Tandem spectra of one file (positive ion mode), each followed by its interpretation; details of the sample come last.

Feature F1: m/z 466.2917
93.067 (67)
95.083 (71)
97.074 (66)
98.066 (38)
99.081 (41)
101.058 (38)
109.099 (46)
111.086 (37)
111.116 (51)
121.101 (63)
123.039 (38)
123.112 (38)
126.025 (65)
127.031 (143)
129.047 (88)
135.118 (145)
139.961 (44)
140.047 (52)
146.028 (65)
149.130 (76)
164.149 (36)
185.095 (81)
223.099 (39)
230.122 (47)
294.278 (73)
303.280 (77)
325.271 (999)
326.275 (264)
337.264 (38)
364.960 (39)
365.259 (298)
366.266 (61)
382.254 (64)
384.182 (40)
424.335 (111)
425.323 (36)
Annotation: [M+H]+ of LPE 17:1, C22H44NO7P (rule-based lipid annotation). Observed at 389 s.
Assigned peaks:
111.116 C8H15+
140.047 C3H11NO3P+
185.095 C13H13O+
294.278 C19H36NO+ (loss of C3H9O6P)
325.271 C20H37O3+ (loss of C2H8NO4P)

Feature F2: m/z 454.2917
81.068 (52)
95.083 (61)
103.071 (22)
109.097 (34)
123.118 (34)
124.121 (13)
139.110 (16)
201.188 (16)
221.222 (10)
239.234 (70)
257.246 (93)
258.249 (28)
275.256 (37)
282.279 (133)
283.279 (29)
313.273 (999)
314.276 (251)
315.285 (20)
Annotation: Lipid: LPE 16:0 (C21H44NO7P, [M+H]+). Branching and the place of the chain on the backbone are not determined. Observed at 393 s.
Assigned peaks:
257.246 C16H33O2+ (loss of C5H12NO5P)
313.273 C19H37O3+ (loss of C2H8NO4P)

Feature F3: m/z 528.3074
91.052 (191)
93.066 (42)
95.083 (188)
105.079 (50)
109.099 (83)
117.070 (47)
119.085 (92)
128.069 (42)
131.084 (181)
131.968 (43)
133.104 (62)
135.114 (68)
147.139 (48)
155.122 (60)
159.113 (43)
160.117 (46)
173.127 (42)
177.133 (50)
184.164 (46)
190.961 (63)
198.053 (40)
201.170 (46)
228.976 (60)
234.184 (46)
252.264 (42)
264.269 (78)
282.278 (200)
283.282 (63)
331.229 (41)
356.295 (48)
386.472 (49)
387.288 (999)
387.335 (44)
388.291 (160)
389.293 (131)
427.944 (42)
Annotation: Lipid: LPE 22:5 (C27H46NO7P, [M+H]+). Observed at 393 s.
Assigned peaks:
117.070 C9H9+
119.085 C9H11+
128.069 C6H10NO2+
131.084 C10H11+
234.184 C15H24NO+
282.278 C18H36NO+
387.288 C25H39O3+ (loss of C2H8NO4P)

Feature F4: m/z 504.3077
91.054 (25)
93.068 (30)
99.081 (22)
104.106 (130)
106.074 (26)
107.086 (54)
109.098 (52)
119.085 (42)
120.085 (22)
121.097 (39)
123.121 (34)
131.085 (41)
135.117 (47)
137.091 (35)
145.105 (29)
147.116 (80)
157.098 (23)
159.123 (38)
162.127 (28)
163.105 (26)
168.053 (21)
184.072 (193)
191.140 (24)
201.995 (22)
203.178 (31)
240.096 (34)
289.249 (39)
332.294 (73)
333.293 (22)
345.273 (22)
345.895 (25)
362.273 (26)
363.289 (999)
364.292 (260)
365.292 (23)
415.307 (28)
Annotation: Ion formula C25H47NO7P+; adduct and structure open. Class: Glycerophospholipids. Estimated probability 0.97. Observed at 396 s.
Assigned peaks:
104.106 C5H14NO+
119.085 C9H11+
131.085 C10H11+
135.117 C10H15+
147.116 C11H15+
332.294 C22H38NO+ (loss of C3H9O6P)
363.289 C23H39O3+ (loss of C2H8NO4P)

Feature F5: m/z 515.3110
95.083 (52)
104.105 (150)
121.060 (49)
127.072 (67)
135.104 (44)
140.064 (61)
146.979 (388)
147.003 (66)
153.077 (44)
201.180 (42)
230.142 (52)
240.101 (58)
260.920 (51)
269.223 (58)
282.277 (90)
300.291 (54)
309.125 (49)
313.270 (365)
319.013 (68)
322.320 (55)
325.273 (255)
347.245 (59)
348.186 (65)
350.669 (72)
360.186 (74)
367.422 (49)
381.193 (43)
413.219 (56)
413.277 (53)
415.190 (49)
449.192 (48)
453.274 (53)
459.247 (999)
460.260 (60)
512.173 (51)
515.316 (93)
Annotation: No annotation. Observed at 397 s.

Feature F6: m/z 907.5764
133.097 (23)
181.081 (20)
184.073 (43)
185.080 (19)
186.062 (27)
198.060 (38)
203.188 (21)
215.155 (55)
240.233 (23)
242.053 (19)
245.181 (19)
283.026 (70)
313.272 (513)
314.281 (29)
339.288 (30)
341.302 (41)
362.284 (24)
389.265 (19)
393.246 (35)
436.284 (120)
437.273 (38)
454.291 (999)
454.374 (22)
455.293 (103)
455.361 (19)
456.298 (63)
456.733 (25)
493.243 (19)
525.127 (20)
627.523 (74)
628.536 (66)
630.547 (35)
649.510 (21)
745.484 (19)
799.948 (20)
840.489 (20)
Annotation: Ion formula C42H89N2O14P2+; adduct and structure open. Class: Glycerophospholipids. Estimated probability 1.00. Observed at 400 s.
Assigned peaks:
313.272 C19H37O3+
341.302 C21H41O3+
628.536 C37H75NO4P+

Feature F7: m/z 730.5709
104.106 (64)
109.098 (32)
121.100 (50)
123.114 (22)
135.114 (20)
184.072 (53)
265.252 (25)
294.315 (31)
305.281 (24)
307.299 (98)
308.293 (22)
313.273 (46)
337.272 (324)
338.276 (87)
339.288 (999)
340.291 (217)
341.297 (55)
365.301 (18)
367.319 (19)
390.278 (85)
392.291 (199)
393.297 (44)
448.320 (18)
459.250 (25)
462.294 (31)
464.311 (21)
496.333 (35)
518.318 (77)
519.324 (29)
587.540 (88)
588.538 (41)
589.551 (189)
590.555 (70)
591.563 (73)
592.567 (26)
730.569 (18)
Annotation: Ion formula C41H81NO7P+; adduct and structure open. Class: Glycerophospholipids. Estimated probability 0.99. Observed at 403 s.
Assigned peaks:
104.106 C5H14NO+
121.100 C9H13+
313.273 C19H37O3+
337.272 C21H37O3+
339.288 C21H39O3+
390.278 C27H36NO+
393.297 C24H41O4+
518.318 C26H49NO7P+
589.551 C39H73O3+ (loss of C2H8NO4P)

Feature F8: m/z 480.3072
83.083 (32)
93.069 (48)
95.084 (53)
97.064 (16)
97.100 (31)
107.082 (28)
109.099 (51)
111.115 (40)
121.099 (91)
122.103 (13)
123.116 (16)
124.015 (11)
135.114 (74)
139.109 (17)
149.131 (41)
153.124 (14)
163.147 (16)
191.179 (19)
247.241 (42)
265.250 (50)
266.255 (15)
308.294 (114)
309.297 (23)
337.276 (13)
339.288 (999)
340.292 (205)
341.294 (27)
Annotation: LPE 18:1, C23H46NO7P, [M+H]+; lysophosphatidylethanolamine by its class-specific fragments. Observed at 403 s.
Assigned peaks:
93.069 C7H9+
95.084 C7H11+
149.131 C11H17+
247.241 C18H31+
265.250 C18H33O+
308.294 C20H38NO+ (loss of C3H9O6P)
339.288 C21H39O3+ (loss of C2H8NO4P)

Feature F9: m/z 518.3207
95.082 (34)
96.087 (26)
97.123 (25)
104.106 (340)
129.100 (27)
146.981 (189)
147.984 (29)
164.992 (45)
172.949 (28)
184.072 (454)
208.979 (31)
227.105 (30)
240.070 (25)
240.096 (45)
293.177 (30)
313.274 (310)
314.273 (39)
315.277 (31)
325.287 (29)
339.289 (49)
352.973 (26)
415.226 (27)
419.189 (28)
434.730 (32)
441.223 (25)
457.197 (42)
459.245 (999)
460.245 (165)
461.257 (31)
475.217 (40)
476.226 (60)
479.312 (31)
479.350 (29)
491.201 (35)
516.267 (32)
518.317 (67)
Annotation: Lipid LPC 16:0 (C24H50NO7P, [M+Na]+); chains and positions are not fixed. Estimated probability 0.92. Observed at 404 s.
Assigned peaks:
104.106 C5H14NO+
146.981 C2H5NaO4P+
164.992 C2H7NaO5P+
313.274 C22H35N+•
339.289 C21H39O3+ (loss of C3H11NNaO4P)
459.245 C21H41NaO7P+ (loss of C3H9N)
518.317 C24H50NNaO7P+ (precursor)

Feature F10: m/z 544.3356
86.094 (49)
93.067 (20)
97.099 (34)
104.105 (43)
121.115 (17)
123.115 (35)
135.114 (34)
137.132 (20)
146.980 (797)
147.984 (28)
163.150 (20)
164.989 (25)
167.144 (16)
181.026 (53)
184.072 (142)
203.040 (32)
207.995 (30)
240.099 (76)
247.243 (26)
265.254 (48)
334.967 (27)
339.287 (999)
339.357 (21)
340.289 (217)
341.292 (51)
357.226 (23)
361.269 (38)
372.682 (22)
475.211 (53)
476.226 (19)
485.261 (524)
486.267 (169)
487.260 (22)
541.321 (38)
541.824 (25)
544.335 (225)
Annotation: Ion C26H52NNaO7P+, likely [M+Na]+ of C26H52NO7P; structure open. Estimated probability 0.94. Observed at 406 s.
Assigned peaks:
146.980 C2H5NaO4P+
339.287 C21H39O3+
485.261 C23H43NaO7P+ (loss of C3H9N)
544.335 C26H52NNaO7P+ (precursor)

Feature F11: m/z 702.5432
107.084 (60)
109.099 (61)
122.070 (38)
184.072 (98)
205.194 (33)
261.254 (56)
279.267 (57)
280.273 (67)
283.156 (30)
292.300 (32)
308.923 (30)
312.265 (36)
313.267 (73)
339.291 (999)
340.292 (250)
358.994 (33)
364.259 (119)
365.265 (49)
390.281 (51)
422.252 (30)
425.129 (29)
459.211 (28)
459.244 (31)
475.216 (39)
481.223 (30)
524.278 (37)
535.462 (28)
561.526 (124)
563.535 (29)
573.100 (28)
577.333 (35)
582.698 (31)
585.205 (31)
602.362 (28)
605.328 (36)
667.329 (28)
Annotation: Ion formula C39H77NO7P+; adduct and structure open. Class: Glycerophospholipids. Estimated probability 1.00. Observed at 409 s.
Assigned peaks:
107.084 C8H11+
279.267 C19H35O+
339.291 C24H37N+•

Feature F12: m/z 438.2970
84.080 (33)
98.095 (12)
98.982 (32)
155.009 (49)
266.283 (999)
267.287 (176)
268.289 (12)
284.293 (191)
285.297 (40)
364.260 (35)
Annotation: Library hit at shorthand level: LPE O-16:1 | C21H44NO6P | [M+H]+. Double-bond position and branching are not determined. Belongs to ether lysophosphatidylethanolamine. Observed at 412 s.
Assigned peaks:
84.080 C5H10N+
98.095 C6H12N+
155.009 C3H8O5P+
266.283 C18H36N+ (loss of C3H9O6P)
284.293 C18H38NO+ (loss of C3H7O5P)
364.260 C18H39NO4P+ (loss of C3H6O2)

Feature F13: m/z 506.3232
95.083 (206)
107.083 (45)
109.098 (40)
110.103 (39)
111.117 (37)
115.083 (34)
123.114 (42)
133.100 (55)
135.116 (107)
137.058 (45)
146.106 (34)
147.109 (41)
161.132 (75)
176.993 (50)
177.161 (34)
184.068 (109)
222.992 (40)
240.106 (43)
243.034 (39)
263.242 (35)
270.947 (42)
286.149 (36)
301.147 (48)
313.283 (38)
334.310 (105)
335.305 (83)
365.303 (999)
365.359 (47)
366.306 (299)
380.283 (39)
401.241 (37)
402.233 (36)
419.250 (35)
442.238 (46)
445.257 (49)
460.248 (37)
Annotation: Ion formula C25H49NO7P+; adduct and structure open. Class: Glycerophospholipids. Estimated probability 0.94. Observed at 415 s.
Assigned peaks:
133.100 C10H13+
135.116 C10H15+
161.132 C12H17+
176.993 C5H6O5P+
365.303 C23H41O3+ (loss of C2H8NO4P)

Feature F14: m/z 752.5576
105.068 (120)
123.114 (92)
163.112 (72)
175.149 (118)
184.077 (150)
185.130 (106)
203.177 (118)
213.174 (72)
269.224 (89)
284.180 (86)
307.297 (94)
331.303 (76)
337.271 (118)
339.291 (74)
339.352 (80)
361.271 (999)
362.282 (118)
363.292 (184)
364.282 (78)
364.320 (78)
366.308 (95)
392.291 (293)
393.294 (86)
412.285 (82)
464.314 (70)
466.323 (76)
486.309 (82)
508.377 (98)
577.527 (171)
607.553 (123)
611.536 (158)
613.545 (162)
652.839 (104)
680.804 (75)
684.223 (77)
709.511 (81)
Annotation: Ion formula C43H79NO7P+; adduct and structure open. Class: Glycerophospholipids. Estimated probability 1.00. Observed at 421 s.
Assigned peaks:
185.130 C14H17+
203.177 C15H23+
269.224 C20H29+
307.297 C21H39O+
337.271 C21H37O3+
361.271 C23H37O3+
362.282 C26H36N+
364.282 C22H38NO3+
364.320 C23H42NO2+
577.527 C34H74O4P+ (loss of C9H5NO3)
611.536 C41H71O3+ (loss of C2H8NO4P)
709.511 C41H74O7P+ (loss of C2H5N)

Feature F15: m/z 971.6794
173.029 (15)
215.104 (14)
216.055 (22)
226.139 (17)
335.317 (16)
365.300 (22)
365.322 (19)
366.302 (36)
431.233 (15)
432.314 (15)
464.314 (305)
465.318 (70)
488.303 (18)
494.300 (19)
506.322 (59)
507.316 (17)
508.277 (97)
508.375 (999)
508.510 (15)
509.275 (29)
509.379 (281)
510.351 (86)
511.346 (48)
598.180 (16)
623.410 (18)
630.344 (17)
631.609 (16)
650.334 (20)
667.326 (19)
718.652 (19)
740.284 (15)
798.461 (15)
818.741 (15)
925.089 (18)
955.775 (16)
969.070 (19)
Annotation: Unknown. Observed at 421 s.

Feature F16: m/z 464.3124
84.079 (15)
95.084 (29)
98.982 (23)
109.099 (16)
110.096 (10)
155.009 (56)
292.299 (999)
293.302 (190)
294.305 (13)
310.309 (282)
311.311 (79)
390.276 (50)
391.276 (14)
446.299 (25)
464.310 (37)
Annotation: C23H46NO6P, seen as [M+H]+: LPE O-18:2. Double-bond position and branching are not determined. Possibly an in-source product of F15. Observed at 422 s.
Assigned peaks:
155.009 C3H8O5P+
292.299 C20H38N+ (loss of C3H9O6P)
310.309 C20H40NO+ (loss of C3H7O5P)
390.276 C20H41NO4P+ (loss of C3H6O2)
446.299 C23H45NO5P+ (loss of H2O)
464.310 C23H47NO6P+ (precursor)

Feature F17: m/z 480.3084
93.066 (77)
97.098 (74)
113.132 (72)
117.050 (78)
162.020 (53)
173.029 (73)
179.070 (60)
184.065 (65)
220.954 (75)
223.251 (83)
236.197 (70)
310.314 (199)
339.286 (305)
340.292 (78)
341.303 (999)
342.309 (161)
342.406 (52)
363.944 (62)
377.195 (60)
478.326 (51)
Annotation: [M+H]+ of LPE 18:1, C23H46NO7P (rule-based lipid annotation). Double-bond position and branching are not determined. Observed at 438 s.
Assigned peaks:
113.132 C8H17+
179.070 C10H11O3+
339.286 C21H39O3+ (loss of C2H8NO4P)
341.303 C21H41O3+ (loss of C2H6NO4P)

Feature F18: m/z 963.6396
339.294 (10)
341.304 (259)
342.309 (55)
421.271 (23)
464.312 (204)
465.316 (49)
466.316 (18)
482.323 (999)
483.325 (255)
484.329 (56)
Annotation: Ion formula C46H97N2O14P2+; adduct and structure open. Class: Glycerophospholipids. Estimated probability 0.95. Observed at 439 s.

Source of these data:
Organism or sample type: Homo sapiens
Instrument: maXis
Study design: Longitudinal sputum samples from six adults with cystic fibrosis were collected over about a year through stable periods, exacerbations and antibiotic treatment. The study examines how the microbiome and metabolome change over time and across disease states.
Extract: ethyl acetate and methanol
Material: sputum
Clinical group: cystic fibrosis
Method: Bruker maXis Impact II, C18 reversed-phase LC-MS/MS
Data set: Longitudinal CF Sputum Samples
